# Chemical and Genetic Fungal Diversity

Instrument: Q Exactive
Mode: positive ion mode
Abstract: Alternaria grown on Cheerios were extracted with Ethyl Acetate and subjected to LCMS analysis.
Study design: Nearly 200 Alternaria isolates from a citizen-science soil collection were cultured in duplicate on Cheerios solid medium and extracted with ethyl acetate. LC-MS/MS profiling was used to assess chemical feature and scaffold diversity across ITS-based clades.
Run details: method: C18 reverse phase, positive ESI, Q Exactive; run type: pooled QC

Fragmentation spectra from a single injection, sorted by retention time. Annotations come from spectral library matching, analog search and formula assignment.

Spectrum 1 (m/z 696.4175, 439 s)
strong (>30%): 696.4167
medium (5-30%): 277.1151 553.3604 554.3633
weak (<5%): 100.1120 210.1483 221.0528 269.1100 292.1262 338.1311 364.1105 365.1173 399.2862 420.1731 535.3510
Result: Likely formula C37H59N3O8 ([M+Na]+, ion C37H59N3NaO8+). Estimated probability 0.93.
Chance of each structure for C37H59N3O8 [M+Na]+: Fusaristatin B, C=C1NC(=O)C(C)C(CCC(C)C(=O)C=CC(C)=CCCC(C)CCCCCC)OC(=O)C(CCCC(=O)O)NC(=O)C(C)CNC1=O, p=49%; none of these, p=51%
Assigned peaks: 696.4167 = C37H59N3NaO8+ precursor; 553.3604 = C31H50N2NaO5+; 420.1731 = C18H27N3NaO7+; 399.2862 = C24H40NaO3+; 365.1173 = C25H17O3+; 338.1311 = C13H21N3NaO6+; 292.1262 = C12H19N3NaO4+; 277.1151 = C12H18N2NaO4+; 269.1100 = C10H18N2NaO5+; 221.0528 = C8H10N2NaO4+; 210.1483 = C12H20NO2+; 100.1120 = C6H14N+

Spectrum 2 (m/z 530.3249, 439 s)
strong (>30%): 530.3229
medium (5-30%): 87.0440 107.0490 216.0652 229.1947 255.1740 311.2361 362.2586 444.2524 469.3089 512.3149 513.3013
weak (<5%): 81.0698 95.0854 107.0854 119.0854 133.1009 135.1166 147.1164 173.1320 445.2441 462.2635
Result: Likely formula C34H43NO4 ([M+H]+, ion C34H44NO4+). Estimated probability 0.96.
Assigned peaks: 530.3229 = C34H44NO4+ precursor; 512.3149 = C34H42NO3+; 469.3089 = C33H41O2+; 462.2635 = C29H36NO4+; 444.2524 = C29H34NO3+; 362.2586 = C26H34O+•; 311.2361 = C22H31O+; 255.1740 = C18H23O+; 229.1947 = C17H25+; 216.0652 = C12H10NO3+; 173.1320 = C13H17+; 147.1164 = C11H15+; 135.1166 = C10H15+; 133.1009 = C10H13+; 119.0854 = C9H11+; 107.0854 = C8H11+; 107.0490 = C7H7O+; 95.0854 = C7H11+; 87.0440 = C4H7O2+; 81.0698 = C6H9+

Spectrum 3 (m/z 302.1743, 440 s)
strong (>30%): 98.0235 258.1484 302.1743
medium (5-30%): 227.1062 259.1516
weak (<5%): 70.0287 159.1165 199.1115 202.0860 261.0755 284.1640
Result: Composition C18H24NO3+; not identified further. Estimated probability 0.99.
Assigned peaks: 302.1743 = C18H24NO3+ precursor; 284.1640 = C18H22NO2+; 258.1484 = C16H20NO2+; 227.1062 = C15H15O2+; 202.0860 = C12H12NO2+; 199.1115 = C14H15O+; 159.1165 = C12H15+; 98.0235 = C4H4NO2+; 70.0287 = C3H4NO+

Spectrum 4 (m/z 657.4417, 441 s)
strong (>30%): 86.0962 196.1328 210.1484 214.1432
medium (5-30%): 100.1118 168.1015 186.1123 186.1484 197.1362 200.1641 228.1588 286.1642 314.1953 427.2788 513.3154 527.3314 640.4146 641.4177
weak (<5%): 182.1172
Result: Likely formula C33H57N3O9 ([M+NH4]+, ion C33H61N4O9+). Class: Peptidomimetics. Estimated probability 0.99.
Chance of each structure for C33H57N3O9 [M+NH4]+: Enniatin B, CC(C)C1OC(=O)C(C(C)C)N(C)C(=O)C(C(C)C)OC(=O)C(C(C)C)N(C)C(=O)C(C(C)C)OC(=O)C(C(C)C)N(C)C1=O, p=13%; CCC(C)C1C(=O)OC(C(C)C)C(=O)N(C)C(C(C)C)C(=O)OC(C(C)C)C(=O)N(C)C(CC)C(=O)OC(C(C)C)C(=O)N1C (in silico), p=4%; CCC(C)C1C(=O)OC(C(C)C)C(=O)N(C)C(C(C)CC)C(=O)OC(C(C)C)C(=O)N(C)C(C)C(=O)OC(C(C)C)C(=O)N1C, p=4%; none of these, p=79%
Assigned peaks: 640.4146 = C33H58N3O9+; 527.3314 = C27H47N2O8+; 513.3154 = C26H45N2O8+; 427.2788 = C22H39N2O6+; 314.1953 = C16H28NO5+; 286.1642 = C14H24NO5+; 228.1588 = C12H22NO3+; 214.1432 = C11H20NO3+; 210.1484 = C12H20NO2+; 200.1641 = C11H22NO2+; 196.1328 = C11H18NO2+; 186.1484 = C10H20NO2+; 186.1123 = C9H16NO3+; 182.1172 = C10H16NO2+; 168.1015 = C9H14NO2+; 100.1118 = C6H14N+; 86.0962 = C5H12N+

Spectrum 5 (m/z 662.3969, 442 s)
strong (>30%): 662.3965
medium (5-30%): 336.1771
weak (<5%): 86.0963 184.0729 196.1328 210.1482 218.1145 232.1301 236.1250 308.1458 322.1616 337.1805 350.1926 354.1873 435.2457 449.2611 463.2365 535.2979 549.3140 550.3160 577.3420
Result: Likely formula C33H57N3O9 ([M+Na]+, ion C33H57N3NaO9+). Estimated probability 1.00.
Chance of each structure for C33H57N3O9 [M+Na]+: Enniatin B, CC(C)C1OC(=O)C(C(C)C)N(C)C(=O)C(C(C)C)OC(=O)C(C(C)C)N(C)C(=O)C(C(C)C)OC(=O)C(C(C)C)N(C)C1=O, p=30%; CCC(C)C1OC(=O)C(C(C)C)N(C)C(=O)C(C(C)C)OC(=O)C(C(C)C)N(C)C(=O)C(C(C)C)OC(=O)C(C(C)C)NC1=O, p=7%; CCC(C)C1OC(=O)C(C(C)C)N(C)C(=O)C(C(C)C)OC(=O)C(C(C)C)NC(=O)C(C(C)C)OC(=O)C(C(C)C)N(C)C1=O, p=7%; CCC(C)C1OC(=O)C(C(C)C)N(C)C(=O)C(C(C)C)OC(=O)C(C(C)C)N(C)C(=O)C(C(C)C)OC(=O)C(CC)N(C)C1=O (in silico), p=3%; none of these, p=53%
Assigned peaks: 662.3965 = C33H57N3NaO9+ precursor; 549.3140 = C27H46N2NaO8+; 535.2979 = C26H44N2NaO8+; 449.2611 = C22H38N2NaO6+; 435.2457 = C21H36N2NaO6+; 322.1616 = C15H25NNaO5+; 308.1458 = C14H23NNaO5+; 236.1250 = C11H19NNaO3+; 232.1301 = C12H19NNaO2+; 218.1145 = C11H17NNaO2+; 210.1482 = C12H20NO2+; 196.1328 = C11H18NO2+; 184.0729 = C10H11NNaO+; 86.0963 = C5H12N+

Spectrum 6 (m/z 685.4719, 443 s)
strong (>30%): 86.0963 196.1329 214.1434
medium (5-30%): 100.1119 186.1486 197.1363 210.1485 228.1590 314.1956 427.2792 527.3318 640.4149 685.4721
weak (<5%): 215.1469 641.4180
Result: Composition C35H65N4O9+; not identified further. Estimated probability 0.99.
Assigned peaks: 685.4721 = C35H65N4O9+ precursor; 640.4149 = C33H58N3O9+; 527.3318 = C27H47N2O8+; 427.2792 = C22H39N2O6+; 314.1956 = C16H28NO5+; 228.1590 = C12H22NO3+; 214.1434 = C11H20NO3+; 210.1485 = C12H20NO2+; 196.1329 = C11H18NO2+; 186.1486 = C10H20NO2+; 100.1119 = C6H14N+; 86.0963 = C5H12N+

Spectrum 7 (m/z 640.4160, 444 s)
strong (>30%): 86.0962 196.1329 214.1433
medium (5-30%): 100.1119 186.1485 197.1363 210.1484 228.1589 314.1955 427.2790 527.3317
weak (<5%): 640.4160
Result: C33H57N3O9, seen as [M+H]+. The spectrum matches Enniatin B, CC(C)C1OC(=O)C(C(C)C)N(C)C(=O)C(C(C)C)OC(=O)C(C(C)C)N(C)C(=O)C(C(C)C)OC(=O)C(C(C)C)N(C)C1=O (MSI level 2). Co-elutes with 4, which gives this ion as a fragment: possibly formed in the source.
Assigned peaks: 640.4160 = C33H58N3O9+ precursor; 527.3317 = C27H47N2O8+; 427.2790 = C22H39N2O6+; 314.1955 = C16H28NO5+; 214.1433 = C11H20NO3+; 196.1329 = C11H18NO2+; 186.1485 = C10H20NO2+; 86.0962 = C5H12N+

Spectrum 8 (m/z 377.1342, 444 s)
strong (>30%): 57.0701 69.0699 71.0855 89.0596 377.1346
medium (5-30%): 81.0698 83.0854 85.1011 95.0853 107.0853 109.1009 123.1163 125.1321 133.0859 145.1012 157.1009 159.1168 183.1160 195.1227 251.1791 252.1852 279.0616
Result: Composition C21H22NaO5+; not identified further. Another ion of the same compound would help confirm this. Estimated probability 0.92.
Assigned peaks: 377.1346 = C21H22NaO5+ precursor; 279.0616 = C15H12NaO4+; 183.1160 = C14H15+; 159.1168 = C12H15+; 157.1009 = C12H13+; 145.1012 = C11H13+; 125.1321 = C9H17+; 123.1163 = C9H15+; 109.1009 = C8H13+; 107.0853 = C8H11+; 95.0853 = C7H11+; 85.1011 = C6H13+; 83.0854 = C6H11+; 81.0698 = C6H9+; 71.0855 = C5H11+; 69.0699 = C5H9+; 57.0701 = C4H9+

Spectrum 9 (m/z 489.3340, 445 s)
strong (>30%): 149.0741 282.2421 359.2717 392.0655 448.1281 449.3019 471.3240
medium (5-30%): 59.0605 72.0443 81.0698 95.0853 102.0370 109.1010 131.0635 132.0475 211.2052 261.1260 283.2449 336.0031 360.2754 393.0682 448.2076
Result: Likely formula C25H48N2O5S ([M+H]+, ion C25H49N2O5S+). Estimated probability 0.98.
Chance of each structure for C25H48N2O5S [M+H]+: CCCCCCCCCCCCCC(=O)SCCNC(=O)CCNC(=O)C(O)C(C)(C)CO (in silico), p=12%; none of these, p=88%
Assigned peaks: 471.3240 = C25H47N2O4S+; 449.3019 = C22H45N2O5S+; 359.2717 = C19H39N2O2S+; 282.2421 = C17H32NO2+; 211.2052 = C14H27O+; 149.0741 = C5H13N2OS+; 132.0475 = C5H10NOS+; 131.0635 = C5H11N2S+; 109.1010 = C8H13+; 102.0370 = C4H8NS+; 95.0853 = C7H11+; 81.0698 = C6H9+; 72.0443 = C3H6NO+; 59.0605 = C2H7N2+

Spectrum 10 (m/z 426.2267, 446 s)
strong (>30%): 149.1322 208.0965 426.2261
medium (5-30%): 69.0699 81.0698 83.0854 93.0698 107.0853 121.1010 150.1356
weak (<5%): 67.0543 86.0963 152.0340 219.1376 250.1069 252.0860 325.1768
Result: Composition C25H32NO5+; not identified further. Estimated probability 0.93.
Assigned peaks: 426.2261 = C25H32NO5+ precursor; 252.0860 = C12H14NO5+; 250.1069 = C13H16NO4+; 219.1376 = C14H19O2+; 208.0965 = C11H14NO3+; 152.0340 = C7H6NO3+; 149.1322 = C11H17+; 121.1010 = C9H13+; 107.0853 = C8H11+; 93.0698 = C7H9+; 86.0963 = C5H12N+; 83.0854 = C6H11+; 81.0698 = C6H9+; 69.0699 = C5H9+; 67.0543 = C5H7+

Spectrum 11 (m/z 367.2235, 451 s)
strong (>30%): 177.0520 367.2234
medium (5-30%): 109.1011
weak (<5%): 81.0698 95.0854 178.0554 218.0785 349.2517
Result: Likely formula C22H32O3 ([M+Na]+, ion C22H32NaO3+). Estimated probability 0.91.
Chance of each structure for C22H32O3 [M+Na]+: Tricycloalternarene 5b, COC1CCC2=C(CC3C(C(C)=CCC=C(C)C)CCC3(C)O2)C1=O, p=8%; Tricycloalternarene 4a, COC1CCC(=O)C2=C1OC1(C)CC=C(C(C)CCC=C(C)C)C1C2, p=4%; none of these, p=88%
Assigned peaks: 367.2234 = C22H32NaO3+ precursor; 177.0520 = C8H10NaO3+; 109.1011 = C8H13+; 95.0854 = C7H11+; 81.0698 = C6H9+

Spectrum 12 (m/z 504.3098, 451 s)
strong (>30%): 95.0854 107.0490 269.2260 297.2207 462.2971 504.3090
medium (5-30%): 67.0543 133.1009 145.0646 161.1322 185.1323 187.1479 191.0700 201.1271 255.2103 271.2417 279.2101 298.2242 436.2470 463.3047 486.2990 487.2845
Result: Composition C32H42NO4+; not identified further. Estimated probability 0.99.
Assigned peaks: 504.3090 = C32H42NO4+ precursor; 487.2845 = C32H39O4+; 486.2990 = C32H40NO3+; 436.2470 = C27H34NO4+; 297.2207 = C21H29O+; 279.2101 = C21H27+; 271.2417 = C20H31+; 269.2260 = C20H29+; 255.2103 = C19H27+; 201.1271 = C14H17O+; 191.0700 = C11H11O3+; 187.1479 = C14H19+; 185.1323 = C14H17+; 161.1322 = C12H17+; 145.0646 = C10H9O+; 133.1009 = C10H13+; 107.0490 = C7H7O+; 95.0854 = C7H11+; 67.0543 = C5H7+
